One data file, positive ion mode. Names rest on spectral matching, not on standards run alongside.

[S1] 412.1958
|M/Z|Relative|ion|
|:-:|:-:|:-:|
|395.172|0.537|C20H27O8+ loss of NH3|
|395.134|0.966||
|377.161|1.000|C20H25O7+ loss of H2O + NH3|
|377.122|0.972||
|359.150|0.789|C20H23O6+ loss of 2 H2O + NH3|
|359.112|0.440||
|349.166|0.229|C19H25O6+ loss of CH5NO2|
|349.129|0.493|C18H21O7+ loss of C2H9NO|
|341.139|0.328|C20H21O5+ loss of H9NO3|
|335.113|0.217|C17H19O7+ loss of C3H11NO|
|331.155|0.501|C19H23O5+ loss of CH7NO3|
|331.118|0.464|C18H19O6+ loss of C2H11NO2|
|317.139|0.279|C18H21O5+ loss of C2H9NO3|
|317.102|0.247|C17H17O6+ loss of C3H13NO2|
|313.144|0.388|C19H21O4+ loss of CH9NO4|
|313.107|0.235|C18H17O5+ loss of C2H13NO3|
|303.123|0.241|C17H19O5+|
|299.128|0.280|C18H19O4+|
|289.108|0.226||
|271.133|0.263|C17H19O3+|
|243.102|0.232||
|225.127|0.258|C16H17O+|
-> C20H30NO8+; most likely C20H26O8 as [M+NH4]+. No structure assigned. RT = 240 s

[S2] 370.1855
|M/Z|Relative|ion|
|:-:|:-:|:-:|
|353.160|0.603|C18H25O7+ loss of NH3|
|353.122|0.647||
|335.149|1.000|C18H23O6+ loss of H2O + NH3|
|335.112|0.711||
|317.138|0.699|C18H21O5+ loss of 2 H2O + NH3|
|317.102|0.294||
|307.154|0.274|C17H23O5+ loss of CH5NO2|
|307.118|0.365|C16H19O6+ loss of C2H9NO|
|299.128|0.254|C18H19O4+ loss of H9NO3|
|289.143|0.427|C17H21O4+ loss of CH7NO3|
|289.107|0.319|C16H17O5+ loss of C2H11NO2|
|275.128|0.254|C16H19O4+ loss of C2H9NO3|
|271.133|0.363|C17H19O3+ loss of CH9NO4|
|261.112|0.186|C15H17O4+|
|257.117|0.229|C16H17O3+|
|247.133|0.184|C15H19O3+|
|247.096|0.189||
|243.138|0.212|C16H19O2+|
|243.101|0.188|C15H15O3+|
|229.122|0.324|C15H17O2+|
|215.107|0.233||
|203.106|0.181|C13H15O2+|
-> C18H28NO7+; most likely C18H24O7 as [M+NH4]+. No structure assigned. RT = 247 s

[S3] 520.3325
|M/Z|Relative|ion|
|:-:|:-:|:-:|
|503.307|0.111|C22H47O12+ loss of NH3|
|177.112|0.175|C8H17O4+|
|133.086|0.702||
|131.070|0.036|C6H11O3+|
|89.060|1.000|C4H9O2+|
|87.045|0.094|C4H7O2+|
-> [M+NH4]+, C22H46O12, OCCOCCOCCOCCOCCOCCOCCOCCOCCOCCOCCO, undecaethylene glycol [level 2]. Compound class: Organic oxygen compounds / Organooxygen compounds. RT = 255 s

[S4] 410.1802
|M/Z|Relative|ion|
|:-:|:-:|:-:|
|410.183|0.478|C20H28NO8+ precursor|
|393.155|0.922|C20H25O8+ loss of NH3|
|393.116|0.282||
|375.182|0.227||
|375.144|1.000|C20H23O7+ loss of H2O + NH3|
|375.106|0.276||
|357.171|0.187||
|357.133|0.574|C20H21O6+ loss of 2 H2O + NH3|
|347.149|0.408|C19H23O6+ loss of CH5NO2|
|339.123|0.154|C20H19O5+ loss of H9NO3|
|333.134|0.187|C18H21O6+ loss of C2H7NO2|
|329.139|0.522|C19H21O5+ loss of CH7NO3|
|315.123|0.231|C18H19O5+ loss of C2H9NO3|
|311.165|0.171||
|311.128|0.265|C19H19O4+ loss of CH9NO4|
|301.143|0.167|C18H21O4+|
|287.128|0.270|C17H19O4+|
|283.133|0.240|C18H19O3+|
|269.117|0.230|C17H17O3+|
|255.138|0.154|C17H19O2+|
|241.122|0.236|C16H17O2+|
|135.080|0.155||
-> C20H28NO8+; most likely C20H24O8 as [M+NH4]+. No structure assigned. RT = 257 s

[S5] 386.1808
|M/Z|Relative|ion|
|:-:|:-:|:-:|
|369.154|0.467|C18H25O8+ loss of NH3|
|369.116|0.169||
|351.144|1.000|C18H23O7+ loss of H2O + NH3|
|351.106|0.281||
|337.128|0.158|C17H21O7+ loss of CH7NO|
|333.170|0.240||
|333.133|0.638|C18H21O6+ loss of 2 H2O + NH3|
|323.149|0.275|C17H23O6+ loss of CH5NO2|
|323.112|0.168||
|315.122|0.292|C18H19O5+ loss of H9NO3|
|305.138|0.396|C17H21O5+ loss of CH7NO3|
|291.123|0.257|C16H19O5+ loss of C2H9NO3|
|287.128|0.337|C17H19O4+ loss of CH9NO4|
|273.112|0.233|C16H17O4+|
|263.128|0.194|C15H19O4+|
|259.133|0.182|C16H19O3+|
|245.117|0.268|C15H17O3+|
|231.102|0.165||
|227.106|0.162|C15H15O2+|
|203.106|0.164|C13H15O2+|
|109.065|0.171|C7H9O+|
|87.045|0.773|C4H7O2+|
-> C18H28NO8+; most likely C18H24O8 as [M+NH4]+. No structure assigned. RT = 258 s

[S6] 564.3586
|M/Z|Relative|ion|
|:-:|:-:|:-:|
|547.334|0.065|C24H51O13+ loss of NH3|
|177.112|0.163|C8H17O4+|
|133.086|0.648||
|131.070|0.039|C6H11O3+|
|89.060|1.000|C4H9O2+|
|87.045|0.114|C4H7O2+|
-> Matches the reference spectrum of dodecaethylene glycol. Formula C24H50O13, ion [M+NH4]+, structure OCCOCCOCCOCCOCCOCCOCCOCCOCCOCCOCCOCCO. Belongs to Organic oxygen compounds > Organooxygen compounds. RT = 265 s

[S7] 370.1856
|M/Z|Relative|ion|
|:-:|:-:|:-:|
|353.160|0.604|C18H25O7+ loss of NH3|
|353.122|0.491||
|335.149|1.000|C18H23O6+ loss of H2O + NH3|
|335.112|0.576||
|317.139|0.631|C18H21O5+ loss of 2 H2O + NH3|
|317.102|0.216||
|307.154|0.279|C17H23O5+ loss of CH5NO2|
|307.118|0.332|C16H19O6+ loss of C2H9NO|
|299.128|0.223|C18H19O4+ loss of H9NO3|
|293.139|0.168|C16H21O5+ loss of C2H7NO2|
|289.144|0.463|C17H21O4+ loss of CH7NO3|
|289.107|0.212|C16H17O5+ loss of C2H11NO2|
|275.128|0.308|C16H19O4+ loss of C2H9NO3|
|271.133|0.302|C17H19O3+ loss of CH9NO4|
|257.118|0.239|C16H17O3+|
|247.133|0.164|C15H19O3+|
|247.096|0.163||
|243.138|0.184|C16H19O2+|
|229.122|0.280|C15H17O2+|
|215.107|0.196||
|203.107|0.161|C13H15O2+|
|187.111|0.168||
-> C18H28NO7+; most likely C18H24O7 as [M+NH4]+. No structure assigned. RT = 270 s

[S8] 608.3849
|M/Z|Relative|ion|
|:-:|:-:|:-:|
|591.359|0.057||
|177.112|0.159|C8H17O4+|
|133.086|0.696||
|131.070|0.043||
|89.060|1.000|C4H9O2+|
|87.045|0.141|C4H7O2+|
-> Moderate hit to HO-PEG13-OH, O(CCOCCOCCOCCOCCOCCO)CCOCCOCCOCCOCCOCCOCCO; C26H54O14 as [M+NH4]+. The formula is firmer than the structure. RT = 275 s

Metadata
Source given for the study: environmental samples
Instrument: Q Exactive
Preparation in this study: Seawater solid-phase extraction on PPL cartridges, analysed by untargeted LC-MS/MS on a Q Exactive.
Extract: PPL solid-phase extraction
Material: coastal sea water DOM
Project: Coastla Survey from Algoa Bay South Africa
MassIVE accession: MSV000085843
